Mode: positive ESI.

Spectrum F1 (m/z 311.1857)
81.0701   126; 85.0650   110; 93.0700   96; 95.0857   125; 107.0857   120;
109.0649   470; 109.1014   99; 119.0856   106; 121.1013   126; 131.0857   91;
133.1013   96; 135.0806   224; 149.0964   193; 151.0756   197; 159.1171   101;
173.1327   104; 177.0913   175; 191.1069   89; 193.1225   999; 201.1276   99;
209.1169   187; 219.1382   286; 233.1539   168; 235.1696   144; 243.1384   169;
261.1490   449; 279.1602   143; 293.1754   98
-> Likely formula C17H26O5 ([M+H]+, ion C17H27O5+). (p = 0.90). Retention 9.6 min.
Peak assignments: m/z 81.0701 C6H9+; m/z 85.0650 C5H9O+; m/z 93.0700 C7H9+; m/z 95.0857 C7H11+; m/z 107.0857 C8H11+; m/z 109.0649 C7H9O+; m/z 109.1014 C8H13+; m/z 119.0856 C9H11+ loss of C8H16O5; m/z 121.1013 C9H13+ loss of C8H14O5; m/z 131.0857 C10H11+ loss of C7H16O5; m/z 133.1013 C10H13+ loss of C7H14O5; m/z 135.0806 C9H11O+ loss of C8H16O4; m/z 149.0964 C10H13O+ loss of C7H14O4; m/z 151.0756 C9H11O2+ loss of C8H16O3; m/z 159.1171 C12H15+ loss of C5H12O5; m/z 173.1327 C13H17+ loss of C4H10O5; m/z 177.0913 C11H13O2+ loss of C6H14O3; m/z 191.1069 C12H15O2+ loss of C5H12O3; m/z 193.1225 C12H17O2+ loss of C5H10O3; m/z 201.1276 C14H17O+ loss of C3H10O4; m/z 209.1169 C12H17O3+ loss of C5H10O2; m/z 219.1382 C14H19O2+ loss of C3H8O3; m/z 233.1539 C15H21O2+ loss of C2H6O3; m/z 235.1696 C15H23O2+ loss of C2H4O3; m/z 243.1384 C16H19O2+ loss of CH8O3; m/z 261.1490 C16H21O3+ loss of CH6O2; m/z 279.1602 C16H23O4+ loss of CH4O; m/z 293.1754 C17H25O4+ loss of H2O

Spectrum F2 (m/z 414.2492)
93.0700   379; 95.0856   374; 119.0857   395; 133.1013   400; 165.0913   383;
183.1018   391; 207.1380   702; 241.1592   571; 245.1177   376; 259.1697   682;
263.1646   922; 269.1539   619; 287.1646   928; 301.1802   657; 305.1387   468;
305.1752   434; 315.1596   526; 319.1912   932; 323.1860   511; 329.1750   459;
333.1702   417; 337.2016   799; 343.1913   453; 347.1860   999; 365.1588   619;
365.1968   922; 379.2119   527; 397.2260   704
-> Likely formula C21H32O7 ([M+NH4]+, ion C21H36NO7+). (p = 0.98). Retention 9.6 min.
Peak assignments: m/z 93.0700 C7H9+; m/z 95.0856 C7H11+; m/z 119.0857 C9H11+; m/z 133.1013 C10H13+; m/z 165.0913 C10H13O2+; m/z 183.1018 C10H15O3+; m/z 207.1380 C13H19O2+; m/z 263.1646 C16H23O3+ loss of C5H13NO4; m/z 269.1539 C18H21O2+ loss of C3H15NO5; m/z 287.1646 C18H23O3+ loss of C3H13NO4; m/z 301.1802 C19H25O3+ loss of C2H11NO4; m/z 305.1752 C18H25O4+ loss of C3H11NO3; m/z 315.1596 C19H23O4+ loss of C2H13NO3; m/z 319.1912 C19H27O4+ loss of C2H9NO3; m/z 323.1860 C18H27O5+ loss of C3H9NO2; m/z 329.1750 C20H25O4+ loss of CH11NO3; m/z 333.1702 C19H25O5+ loss of C2H11NO2; m/z 337.2016 C19H29O5+ loss of C2H7NO2; m/z 343.1913 C21H27O4+ loss of H9NO3; m/z 347.1860 C20H27O5+ loss of CH9NO2; m/z 365.1968 C20H29O6+ loss of CH7NO; m/z 379.2119 C21H31O6+ loss of H2O + NH3

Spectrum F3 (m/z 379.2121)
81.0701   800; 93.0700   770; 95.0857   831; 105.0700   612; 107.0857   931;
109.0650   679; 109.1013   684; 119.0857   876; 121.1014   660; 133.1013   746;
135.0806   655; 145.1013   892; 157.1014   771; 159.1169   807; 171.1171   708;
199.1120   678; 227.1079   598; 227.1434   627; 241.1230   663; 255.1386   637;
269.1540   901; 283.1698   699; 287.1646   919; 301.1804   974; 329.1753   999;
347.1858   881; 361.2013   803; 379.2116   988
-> Ion formula C21H31O6+; adduct and structure open. (p = 1.00) Possibly an in-source product of F2. Retention 9.6 min.
Peak assignments: m/z 81.0701 C6H9+; m/z 93.0700 C7H9+; m/z 95.0857 C7H11+; m/z 105.0700 C8H9+; m/z 107.0857 C8H11+; m/z 109.0650 C7H9O+; m/z 109.1013 C8H13+; m/z 119.0857 C9H11+; m/z 121.1014 C9H13+; m/z 133.1013 C10H13+; m/z 135.0806 C9H11O+; m/z 145.1013 C11H13+; m/z 157.1014 C12H13+; m/z 159.1169 C12H15+; m/z 171.1171 C13H15+; m/z 199.1120 C14H15O+ loss of C7H16O5; m/z 227.1434 C16H19O+ loss of C5H12O5; m/z 269.1540 C18H21O2+ loss of C3H10O4; m/z 283.1698 C19H23O2+ loss of C2H8O4; m/z 287.1646 C18H23O3+ loss of C3H8O3; m/z 301.1804 C19H25O3+ loss of C2H6O3; m/z 329.1753 C20H25O4+ loss of CH6O2; m/z 347.1858 C20H27O5+ loss of CH4O; m/z 361.2013 C21H29O5+ loss of H2O; m/z 379.2116 precursor

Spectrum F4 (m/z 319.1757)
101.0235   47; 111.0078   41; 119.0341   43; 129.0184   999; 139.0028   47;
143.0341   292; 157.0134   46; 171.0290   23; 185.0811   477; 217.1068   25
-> Likely formula C15H26O7 ([M+H]+, ion C15H27O7+). (p = 1.00). Retention 9.8 min.
Ranked candidates for C15H26O7 [M+H]+: CCCCOC(=O)CC(O)(CC(=O)OCCCC)C(=O)OC (in silico), p=12%; CCCCOC(=O)CC(O)(CC(=O)OC)C(=O)OCCCC (in silico), p=7%; CCCCOC(CC(=O)OC)(CC(=O)OCCC)C(=O)OC, p=3%; not listed, p=78%
Peak assignments: m/z 101.0235 C4H5O3+; m/z 111.0078 C5H3O3+; m/z 119.0341 C4H7O4+; m/z 129.0184 C5H5O4+ loss of C10H22O3; m/z 143.0341 C6H7O4+ loss of C9H20O3; m/z 157.0134 C6H5O5+ loss of C9H22O2; m/z 185.0811 C9H13O4+ loss of C6H14O3

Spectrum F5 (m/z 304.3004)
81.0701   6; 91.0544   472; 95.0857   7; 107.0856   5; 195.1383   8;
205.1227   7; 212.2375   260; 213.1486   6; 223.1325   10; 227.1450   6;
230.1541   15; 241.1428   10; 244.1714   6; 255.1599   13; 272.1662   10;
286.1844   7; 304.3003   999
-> [M]+ of C21H38N: Benzododecinium, CCCCCCCCCCCC[N+](C)(C)Cc1ccccc1, or an isomer much like it. (p = 0.97). Retention 9.8 min.
Ranked candidates for C21H38N [M]+: Benzododecinium, CCCCCCCCCCCC[N+](C)(C)Cc1ccccc1, p=97%; not listed, p=3%
Peak assignments: m/z 91.0544 C7H7+; m/z 212.2375 C14H30N+ loss of C7H8; m/z 304.3003 precursor

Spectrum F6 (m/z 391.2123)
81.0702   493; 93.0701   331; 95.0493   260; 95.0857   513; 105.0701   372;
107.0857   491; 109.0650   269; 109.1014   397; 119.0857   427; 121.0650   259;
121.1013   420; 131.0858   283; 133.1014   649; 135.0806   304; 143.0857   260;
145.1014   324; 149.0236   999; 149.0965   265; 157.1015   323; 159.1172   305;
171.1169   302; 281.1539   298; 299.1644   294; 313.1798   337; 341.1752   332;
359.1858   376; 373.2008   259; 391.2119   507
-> Ion formula C22H31O6+; adduct and structure open. (p = 1.00). Retention 9.8 min.
Peak assignments: m/z 81.0702 C6H9+; m/z 93.0701 C7H9+; m/z 95.0493 C6H7O+; m/z 95.0857 C7H11+; m/z 105.0701 C8H9+; m/z 107.0857 C8H11+; m/z 109.0650 C7H9O+; m/z 109.1014 C8H13+; m/z 119.0857 C9H11+; m/z 121.0650 C8H9O+; m/z 121.1013 C9H13+; m/z 131.0858 C10H11+; m/z 133.1014 C10H13+; m/z 135.0806 C9H11O+; m/z 143.0857 C11H11+; m/z 145.1014 C11H13+; m/z 149.0236 C8H5O3+; m/z 149.0965 C10H13O+; m/z 157.1015 C12H13+; m/z 159.1172 C12H15+; m/z 171.1169 C13H15+; m/z 281.1539 C19H21O2+ loss of C3H10O4; m/z 299.1644 C19H23O3+ loss of C3H8O3; m/z 313.1798 C20H25O3+ loss of C2H6O3; m/z 341.1752 C21H25O4+ loss of CH6O2; m/z 359.1858 C21H27O5+ loss of CH4O; m/z 373.2008 C22H29O5+ loss of H2O; m/z 391.2119 precursor

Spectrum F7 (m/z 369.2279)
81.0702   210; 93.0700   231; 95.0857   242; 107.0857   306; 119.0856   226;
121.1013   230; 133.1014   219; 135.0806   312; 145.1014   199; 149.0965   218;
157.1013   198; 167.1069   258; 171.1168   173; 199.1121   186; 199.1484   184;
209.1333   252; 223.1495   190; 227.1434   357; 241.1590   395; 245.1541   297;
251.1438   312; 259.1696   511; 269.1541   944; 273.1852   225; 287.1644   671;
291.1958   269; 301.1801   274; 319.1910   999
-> Likely formula C20H32O6 ([M+H]+, ion C20H33O6+). (p = 0.95). Retention 9.7 min.
Peak assignments: m/z 81.0702 C6H9+; m/z 93.0700 C7H9+; m/z 95.0857 C7H11+; m/z 107.0857 C8H11+; m/z 119.0856 C9H11+; m/z 121.1013 C9H13+; m/z 133.1014 C10H13+; m/z 135.0806 C9H11O+; m/z 145.1014 C11H13+; m/z 149.0965 C10H13O+; m/z 157.1013 C12H13+; m/z 167.1069 C10H15O2+; m/z 171.1168 C13H15+ loss of C7H18O6; m/z 199.1121 C14H15O+ loss of C6H18O5; m/z 199.1484 C15H19+ loss of C5H14O6; m/z 241.1590 C17H21O+ loss of C3H12O5; m/z 251.1438 C18H19O+ loss of C2H14O5; m/z 259.1696 C17H23O2+ loss of C3H10O4; m/z 269.1541 C18H21O2+ loss of C2H12O4; m/z 273.1852 C18H25O2+ loss of C2H8O4; m/z 287.1644 C18H23O3+ loss of C2H10O3; m/z 291.1958 C18H27O3+ loss of C2H6O3; m/z 301.1801 C19H25O3+ loss of CH8O3; m/z 319.1910 C19H27O4+ loss of CH6O2

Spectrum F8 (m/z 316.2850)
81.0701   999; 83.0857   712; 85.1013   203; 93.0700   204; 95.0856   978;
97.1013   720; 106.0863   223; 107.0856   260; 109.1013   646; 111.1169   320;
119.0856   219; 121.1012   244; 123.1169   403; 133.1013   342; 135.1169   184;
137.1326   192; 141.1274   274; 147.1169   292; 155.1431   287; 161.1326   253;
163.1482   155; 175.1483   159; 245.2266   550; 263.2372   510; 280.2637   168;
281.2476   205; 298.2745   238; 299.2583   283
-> Ion formula C18H38NO3+; adduct and structure open. (p = 1.00). Retention 9.6 min.
Peak assignments: m/z 81.0701 C6H9+; m/z 83.0857 C6H11+; m/z 85.1013 C6H13+; m/z 93.0700 C7H9+; m/z 95.0856 C7H11+; m/z 97.1013 C7H13+; m/z 107.0856 C8H11+; m/z 109.1013 C8H13+; m/z 111.1169 C8H15+; m/z 119.0856 C9H11+ loss of C9H27NO3; m/z 121.1012 C9H13+ loss of C9H25NO3; m/z 123.1169 C9H15+ loss of C9H23NO3; m/z 133.1013 C10H13+ loss of C8H25NO3; m/z 135.1169 C10H15+ loss of C8H23NO3; m/z 137.1326 C10H17+ loss of C8H21NO3; m/z 141.1274 C9H17O+ loss of C9H21NO2; m/z 147.1169 C11H15+ loss of C7H23NO3; m/z 155.1431 C10H19O+ loss of C8H19NO2; m/z 161.1326 C12H17+ loss of C6H21NO3; m/z 163.1482 C12H19+ loss of C6H19NO3; m/z 245.2266 C18H29+ loss of H9NO3; m/z 263.2372 C18H31O+ loss of 2 H2O + NH3; m/z 280.2637 C18H34NO+ loss of 2 H2O; m/z 281.2476 C18H33O2+ loss of H2O + NH3; m/z 298.2745 C18H36NO2+ loss of H2O; m/z 299.2583 C18H35O3+ loss of NH3

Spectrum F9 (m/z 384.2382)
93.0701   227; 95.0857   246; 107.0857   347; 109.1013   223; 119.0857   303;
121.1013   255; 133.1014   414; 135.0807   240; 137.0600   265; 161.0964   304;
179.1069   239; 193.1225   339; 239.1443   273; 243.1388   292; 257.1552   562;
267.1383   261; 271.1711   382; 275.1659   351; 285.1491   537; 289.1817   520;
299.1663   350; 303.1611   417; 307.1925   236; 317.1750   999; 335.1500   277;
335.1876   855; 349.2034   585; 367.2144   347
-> Likely formula C20H30O6 ([M+NH4]+, ion C20H34NO6+). (p = 0.98). Retention 9.6 min.
Peak assignments: m/z 93.0701 C7H9+; m/z 95.0857 C7H11+; m/z 107.0857 C8H11+; m/z 109.1013 C8H13+; m/z 119.0857 C9H11+; m/z 121.1013 C9H13+; m/z 133.1014 C10H13+; m/z 135.0807 C9H11O+; m/z 137.0600 C8H9O2+; m/z 161.0964 C11H13O+; m/z 179.1069 C11H15O2+; m/z 193.1225 C12H17O2+ loss of C8H17NO4; m/z 239.1443 C17H19O+ loss of C3H15NO5; m/z 267.1383 C18H19O2+ loss of C2H15NO4; m/z 285.1491 C18H21O3+ loss of C2H13NO3; m/z 317.1750 C19H25O4+ loss of CH9NO2

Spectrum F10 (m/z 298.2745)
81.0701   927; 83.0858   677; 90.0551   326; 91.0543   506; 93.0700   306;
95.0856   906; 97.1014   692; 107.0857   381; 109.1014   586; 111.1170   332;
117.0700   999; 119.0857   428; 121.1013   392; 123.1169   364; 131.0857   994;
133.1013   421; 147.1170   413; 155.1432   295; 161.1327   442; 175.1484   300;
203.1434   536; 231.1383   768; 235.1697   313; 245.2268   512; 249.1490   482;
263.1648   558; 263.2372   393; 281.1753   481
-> Ion formula C18H36NO2+; adduct and structure open. (p = 0.94). Retention 9.6 min.
Peak assignments: m/z 81.0701 C6H9+; m/z 83.0858 C6H11+; m/z 91.0543 C7H7+; m/z 93.0700 C7H9+; m/z 95.0856 C7H11+; m/z 97.1014 C7H13+; m/z 107.0857 C8H11+ loss of C10H25NO2; m/z 109.1014 C8H13+ loss of C10H23NO2; m/z 111.1170 C8H15+ loss of C10H21NO2; m/z 117.0700 C9H9+ loss of C9H27NO2; m/z 119.0857 C9H11+ loss of C9H25NO2; m/z 121.1013 C9H13+ loss of C9H23NO2; m/z 123.1169 C9H15+ loss of C9H21NO2; m/z 131.0857 C10H11+ loss of C8H25NO2; m/z 133.1013 C10H13+ loss of C8H23NO2; m/z 147.1170 C11H15+ loss of C7H21NO2; m/z 155.1432 C10H19O+ loss of C8H17NO; m/z 161.1327 C12H17+ loss of C6H19NO2; m/z 245.2268 C18H29+ loss of 2 H2O + NH3; m/z 263.2372 C18H31O+ loss of H2O + NH3

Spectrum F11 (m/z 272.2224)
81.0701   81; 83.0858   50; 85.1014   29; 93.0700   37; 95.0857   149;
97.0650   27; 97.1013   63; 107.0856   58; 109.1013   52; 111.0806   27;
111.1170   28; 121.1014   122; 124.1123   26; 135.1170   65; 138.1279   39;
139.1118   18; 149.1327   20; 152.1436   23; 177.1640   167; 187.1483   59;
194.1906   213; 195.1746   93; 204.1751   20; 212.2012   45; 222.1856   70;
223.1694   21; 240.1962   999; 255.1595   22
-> Ion formula C15H30NO3+; adduct and structure open. (p = 1.00). Retention 9.7 min.
Peak assignments: m/z 81.0701 C6H9+ loss of C9H21NO3; m/z 83.0858 C6H11+ loss of C9H19NO3; m/z 95.0857 C7H11+ loss of C8H19NO3; m/z 97.1013 C7H13+ loss of C8H17NO3; m/z 107.0856 C8H11+ loss of C7H19NO3; m/z 109.1013 C8H13+ loss of C7H17NO3; m/z 121.1014 C9H13+ loss of C6H17NO3; m/z 135.1170 C10H15+ loss of C5H15NO3; m/z 177.1640 C13H21+ loss of C2H9NO3; m/z 187.1483 C14H19+ loss of CH11NO3; m/z 194.1906 C13H24N+ loss of C2H6O3; m/z 195.1746 C13H23O+ loss of C2H7NO2; m/z 212.2012 C13H26NO+ loss of C2H4O2; m/z 222.1856 C14H24NO+ loss of CH6O2; m/z 240.1962 C14H26NO2+ loss of CH4O

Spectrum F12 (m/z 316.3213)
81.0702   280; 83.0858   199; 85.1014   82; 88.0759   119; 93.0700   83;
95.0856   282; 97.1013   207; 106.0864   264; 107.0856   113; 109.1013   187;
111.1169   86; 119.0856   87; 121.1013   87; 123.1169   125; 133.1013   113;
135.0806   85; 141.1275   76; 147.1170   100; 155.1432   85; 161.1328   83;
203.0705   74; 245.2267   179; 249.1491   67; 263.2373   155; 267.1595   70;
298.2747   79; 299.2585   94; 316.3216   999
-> Ion formula C19H42NO2+; adduct and structure open. (p = 0.91). Retention 9.6 min.
Peak assignments: m/z 81.0702 C6H9+; m/z 83.0858 C6H11+; m/z 85.1014 C6H13+; m/z 93.0700 C7H9+; m/z 95.0856 C7H11+; m/z 97.1013 C7H13+; m/z 107.0856 C8H11+; m/z 109.1013 C8H13+; m/z 111.1169 C8H15+; m/z 121.1013 C9H13+ loss of C10H29NO2; m/z 123.1169 C9H15+ loss of C10H27NO2; m/z 141.1275 C9H17O+ loss of C10H25NO; m/z 155.1432 C10H19O+ loss of C9H23NO; m/z 316.3216 precursor

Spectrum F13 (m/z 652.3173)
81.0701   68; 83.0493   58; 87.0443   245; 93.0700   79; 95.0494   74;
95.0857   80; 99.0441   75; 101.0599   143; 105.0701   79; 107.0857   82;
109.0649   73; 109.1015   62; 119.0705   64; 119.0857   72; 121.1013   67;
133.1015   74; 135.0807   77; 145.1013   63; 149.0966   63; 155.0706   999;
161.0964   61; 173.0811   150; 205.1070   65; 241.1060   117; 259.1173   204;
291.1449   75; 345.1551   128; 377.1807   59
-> Likely formula C29H46O15 ([M+NH4]+, ion C29H50NO15+). (p = 0.93). Retention 9.7 min.
Peak assignments: m/z 81.0701 C6H9+; m/z 83.0493 C5H7O+; m/z 87.0443 C4H7O2+; m/z 93.0700 C7H9+; m/z 95.0494 C6H7O+; m/z 95.0857 C7H11+; m/z 99.0441 C5H7O2+; m/z 101.0599 C5H9O2+; m/z 105.0701 C8H9+; m/z 107.0857 C8H11+; m/z 109.0649 C7H9O+; m/z 109.1015 C8H13+; m/z 119.0705 C5H11O3+; m/z 119.0857 C9H11+; m/z 121.1013 C9H13+; m/z 133.1015 C10H13+; m/z 135.0807 C9H11O+; m/z 145.1013 C11H13+; m/z 149.0966 C10H13O+; m/z 155.0706 C8H11O3+; m/z 161.0964 C11H13O+; m/z 173.0811 C8H13O4+; m/z 205.1070 C9H17O5+; m/z 259.1173 C12H19O6+; m/z 291.1449 C13H23O7+; m/z 345.1551 C16H25O8+; m/z 377.1807 C17H29O9+

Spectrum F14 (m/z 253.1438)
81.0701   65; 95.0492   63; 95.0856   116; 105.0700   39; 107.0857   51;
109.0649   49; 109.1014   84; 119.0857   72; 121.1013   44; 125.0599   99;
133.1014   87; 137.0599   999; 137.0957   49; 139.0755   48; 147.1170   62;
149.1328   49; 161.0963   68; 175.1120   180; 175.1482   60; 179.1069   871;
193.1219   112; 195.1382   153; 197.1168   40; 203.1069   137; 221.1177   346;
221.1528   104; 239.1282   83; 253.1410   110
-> Likely formula C14H20O4 ([M+H]+, ion C14H21O4+). (p = 0.84). Retention 9.7 min.
Peak assignments: m/z 81.0701 C6H9+ loss of C8H12O4; m/z 95.0492 C6H7O+ loss of C8H14O3; m/z 95.0856 C7H11+ loss of C7H10O4; m/z 107.0857 C8H11+ loss of C6H10O4; m/z 109.0649 C7H9O+ loss of C7H12O3; m/z 109.1014 C8H13+ loss of C6H8O4; m/z 119.0857 C9H11+ loss of C5H10O4; m/z 121.1013 C9H13+ loss of C5H8O4; m/z 125.0599 C7H9O2+ loss of C7H12O2; m/z 133.1014 C10H13+ loss of C4H8O4; m/z 137.0599 C8H9O2+ loss of C6H12O2; m/z 137.0957 C9H13O+ loss of C5H8O3; m/z 139.0755 C8H11O2+ loss of C6H10O2; m/z 147.1170 C11H15+ loss of C3H6O4; m/z 149.1328 C11H17+ loss of C3H4O4; m/z 161.0963 C11H13O+ loss of C3H8O3; m/z 175.1120 C12H15O+ loss of C2H6O3; m/z 175.1482 C13H19+ loss of CH2O4; m/z 179.1069 C11H15O2+ loss of C3H6O2; m/z 193.1219 C12H17O2+ loss of C2H4O2; m/z 195.1382 C12H19O2+ loss of C2H2O2; m/z 197.1168 C11H17O3+ loss of C3H4O; m/z 203.1069 C13H15O2+ loss of CH6O2; m/z 221.1177 C13H17O3+ loss of CH4O; m/z 239.1282 C13H19O4+ loss of CH2; m/z 253.1410 precursor

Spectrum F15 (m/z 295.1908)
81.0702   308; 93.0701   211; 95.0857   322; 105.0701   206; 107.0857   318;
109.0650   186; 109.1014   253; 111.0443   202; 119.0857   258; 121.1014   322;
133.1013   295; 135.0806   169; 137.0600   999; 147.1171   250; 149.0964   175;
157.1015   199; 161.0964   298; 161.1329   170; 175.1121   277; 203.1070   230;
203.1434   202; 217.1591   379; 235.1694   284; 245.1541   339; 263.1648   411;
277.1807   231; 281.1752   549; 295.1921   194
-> Likely formula C17H26O4 ([M+H]+, ion C17H27O4+). (p = 0.83). Retention 9.8 min.
Peak assignments: m/z 81.0702 C6H9+; m/z 93.0701 C7H9+; m/z 95.0857 C7H11+; m/z 105.0701 C8H9+ loss of C9H18O4; m/z 107.0857 C8H11+ loss of C9H16O4; m/z 109.0650 C7H9O+ loss of C10H18O3; m/z 109.1014 C8H13+ loss of C9H14O4; m/z 111.0443 C6H7O2+ loss of C11H20O2; m/z 119.0857 C9H11+ loss of C8H16O4; m/z 121.1014 C9H13+ loss of C8H14O4; m/z 133.1013 C10H13+ loss of C7H14O4; m/z 135.0806 C9H11O+ loss of C8H16O3; m/z 137.0600 C8H9O2+ loss of C9H18O2; m/z 147.1171 C11H15+ loss of C6H12O4; m/z 149.0964 C10H13O+ loss of C7H14O3; m/z 157.1015 C12H13+ loss of C5H14O4; m/z 161.0964 C11H13O+ loss of C6H14O3; m/z 161.1329 C12H17+ loss of C5H10O4; m/z 175.1121 C12H15O+ loss of C5H12O3; m/z 203.1434 C14H19O+ loss of C3H8O3; m/z 217.1591 C15H21O+ loss of C2H6O3; m/z 235.1694 C15H23O2+ loss of C2H4O2; m/z 245.1541 C16H21O2+ loss of CH6O2; m/z 263.1648 C16H23O3+ loss of CH4O; m/z 277.1807 C17H25O3+ loss of H2O; m/z 281.1752 C16H25O4+ loss of CH2; m/z 295.1921 precursor

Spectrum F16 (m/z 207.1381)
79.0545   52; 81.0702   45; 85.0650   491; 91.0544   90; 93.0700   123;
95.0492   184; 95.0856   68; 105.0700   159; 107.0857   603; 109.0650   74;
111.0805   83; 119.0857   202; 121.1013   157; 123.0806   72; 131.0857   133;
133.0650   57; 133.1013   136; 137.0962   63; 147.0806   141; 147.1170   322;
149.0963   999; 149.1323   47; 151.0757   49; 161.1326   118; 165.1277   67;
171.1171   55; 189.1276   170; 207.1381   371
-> Ion formula C13H19O2+; adduct and structure open. (p = 1.00). Retention 9.6 min.
Peak assignments: m/z 79.0545 C6H7+ loss of C7H12O2; m/z 81.0702 C6H9+ loss of C7H10O2; m/z 85.0650 C5H9O+ loss of C8H10O; m/z 91.0544 C7H7+ loss of C6H12O2; m/z 93.0700 C7H9+ loss of C6H10O2; m/z 95.0492 C6H7O+ loss of C7H12O; m/z 95.0856 C7H11+ loss of C6H8O2; m/z 105.0700 C8H9+ loss of C5H10O2; m/z 107.0857 C8H11+ loss of C5H8O2; m/z 109.0650 C7H9O+ loss of C6H10O; m/z 111.0805 C7H11O+ loss of C6H8O; m/z 119.0857 C9H11+ loss of C4H8O2; m/z 121.1013 C9H13+ loss of C4H6O2; m/z 123.0806 C8H11O+ loss of C5H8O; m/z 131.0857 C10H11+ loss of C3H8O2; m/z 133.0650 C9H9O+ loss of C4H10O; m/z 133.1013 C10H13+ loss of C3H6O2; m/z 137.0962 C9H13O+ loss of C4H6O; m/z 147.0806 C10H11O+ loss of C3H8O; m/z 147.1170 C11H15+ loss of C2H4O2; m/z 149.0963 C10H13O+ loss of C3H6O; m/z 149.1323 C11H17+ loss of C2H2O2; m/z 151.0757 C9H11O2+ loss of C4H8; m/z 161.1326 C12H17+ loss of CH2O2; m/z 165.1277 C11H17O+ loss of C2H2O; m/z 171.1171 C13H15+ loss of 2 H2O; m/z 189.1276 C13H17O+ loss of H2O; m/z 207.1381 precursor

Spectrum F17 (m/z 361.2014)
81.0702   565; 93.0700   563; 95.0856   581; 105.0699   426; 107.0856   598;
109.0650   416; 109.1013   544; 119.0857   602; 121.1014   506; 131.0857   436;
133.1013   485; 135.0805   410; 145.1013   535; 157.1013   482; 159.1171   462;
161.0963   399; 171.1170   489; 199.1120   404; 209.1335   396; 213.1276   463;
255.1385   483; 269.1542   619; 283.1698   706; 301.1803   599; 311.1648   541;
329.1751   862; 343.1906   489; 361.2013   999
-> Ion formula C21H29O5+; adduct and structure open. (p = 1.00). Retention 9.8 min.
Peak assignments: m/z 81.0702 C6H9+; m/z 93.0700 C7H9+; m/z 95.0856 C7H11+; m/z 105.0699 C8H9+; m/z 107.0856 C8H11+; m/z 109.0650 C7H9O+; m/z 109.1013 C8H13+; m/z 119.0857 C9H11+; m/z 121.1014 C9H13+; m/z 131.0857 C10H11+; m/z 133.1013 C10H13+; m/z 135.0805 C9H11O+; m/z 145.1013 C11H13+; m/z 157.1013 C12H13+; m/z 159.1171 C12H15+; m/z 161.0963 C11H13O+; m/z 171.1170 C13H15+ loss of C8H14O5; m/z 199.1120 C14H15O+ loss of C7H14O4; m/z 209.1335 C16H17+ loss of C5H12O5; m/z 213.1276 C15H17O+ loss of C6H12O4; m/z 255.1385 C17H19O2+ loss of C4H10O3; m/z 269.1542 C18H21O2+ loss of C3H8O3; m/z 283.1698 C19H23O2+ loss of C2H6O3; m/z 301.1803 C19H25O3+ loss of C2H4O2; m/z 311.1648 C20H23O3+ loss of CH6O2; m/z 329.1751 C20H25O4+ loss of CH4O; m/z 343.1906 C21H27O4+ loss of H2O; m/z 361.2013 precursor

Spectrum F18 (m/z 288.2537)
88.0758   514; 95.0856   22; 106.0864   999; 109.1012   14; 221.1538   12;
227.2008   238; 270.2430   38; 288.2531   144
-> [M+H]+ of C16H33NO3: Lauryl diethanolamide, CCCCCCCCCCCC(=O)N(CCO)CCO, or an isomer much like it. (p = 0.99). Retention 9.8 min.
Ranked candidates for C16H33NO3 [M+H]+: Lauryl diethanolamide, CCCCCCCCCCCC(=O)N(CCO)CCO, p=10%; not listed, p=90%
Peak assignments: m/z 88.0758 C4H10NO+; m/z 106.0864 C4H12NO2+ loss of C12H22O; m/z 227.2008 C14H27O2+ loss of C2H7NO; m/z 288.2531 precursor

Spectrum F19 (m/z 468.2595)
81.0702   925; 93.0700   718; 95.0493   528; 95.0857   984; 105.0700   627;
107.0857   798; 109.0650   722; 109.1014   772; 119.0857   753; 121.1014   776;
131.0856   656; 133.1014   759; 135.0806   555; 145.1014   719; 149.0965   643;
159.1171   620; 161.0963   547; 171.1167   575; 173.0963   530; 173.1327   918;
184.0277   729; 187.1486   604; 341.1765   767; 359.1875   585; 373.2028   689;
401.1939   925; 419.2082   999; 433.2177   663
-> Likely formula C24H34O8 ([M+NH4]+, ion C24H38NO8+). (p = 0.95). Retention 9.7 min.
Peak assignments: m/z 81.0702 C6H9+; m/z 93.0700 C7H9+; m/z 95.0493 C6H7O+; m/z 95.0857 C7H11+; m/z 105.0700 C8H9+; m/z 107.0857 C8H11+; m/z 109.0650 C7H9O+; m/z 109.1014 C8H13+; m/z 119.0857 C9H11+; m/z 121.1014 C9H13+; m/z 131.0856 C10H11+; m/z 133.1014 C10H13+; m/z 135.0806 C9H11O+; m/z 145.1014 C11H13+; m/z 149.0965 C10H13O+; m/z 159.1171 C12H15+; m/z 161.0963 C11H13O+; m/z 171.1167 C13H15+; m/z 173.0963 C12H13O+; m/z 173.1327 C13H17+; m/z 187.1486 C14H19+; m/z 419.2082 C23H31O7+ loss of CH7NO

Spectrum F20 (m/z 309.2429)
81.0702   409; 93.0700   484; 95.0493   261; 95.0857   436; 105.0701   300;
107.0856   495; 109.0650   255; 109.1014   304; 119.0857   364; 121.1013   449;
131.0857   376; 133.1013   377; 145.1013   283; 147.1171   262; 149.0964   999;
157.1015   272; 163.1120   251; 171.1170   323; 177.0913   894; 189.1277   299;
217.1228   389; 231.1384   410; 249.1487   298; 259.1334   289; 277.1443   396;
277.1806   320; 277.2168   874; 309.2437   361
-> Ion formula C19H33O3+; adduct and structure open. (p = 1.00). Retention 9.7 min.
Peak assignments: m/z 81.0702 C6H9+; m/z 93.0700 C7H9+; m/z 95.0493 C6H7O+; m/z 95.0857 C7H11+; m/z 105.0701 C8H9+; m/z 107.0856 C8H11+; m/z 109.0650 C7H9O+; m/z 109.1014 C8H13+; m/z 119.0857 C9H11+ loss of C10H22O3; m/z 121.1013 C9H13+ loss of C10H20O3; m/z 131.0857 C10H11+ loss of C9H22O3; m/z 133.1013 C10H13+ loss of C9H20O3; m/z 145.1013 C11H13+ loss of C8H20O3; m/z 147.1171 C11H15+ loss of C8H18O3; m/z 149.0964 C10H13O+ loss of C9H20O2; m/z 157.1015 C12H13+ loss of C7H20O3; m/z 163.1120 C11H15O+ loss of C8H18O2; m/z 277.2168 C18H29O2+ loss of CH4O; m/z 309.2437 precursor

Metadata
Source given for the study: environmental samples
Instrument: Q Exactive
Study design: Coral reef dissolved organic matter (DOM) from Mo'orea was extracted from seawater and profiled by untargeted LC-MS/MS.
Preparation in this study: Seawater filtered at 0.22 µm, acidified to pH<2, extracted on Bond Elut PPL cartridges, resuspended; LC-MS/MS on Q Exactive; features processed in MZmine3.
Setting: coral reef, Mo'orea
Material: seawater DOM (PPL extract)
Method: Q Exactive LC-MS/MS, PPL extract
Dataset: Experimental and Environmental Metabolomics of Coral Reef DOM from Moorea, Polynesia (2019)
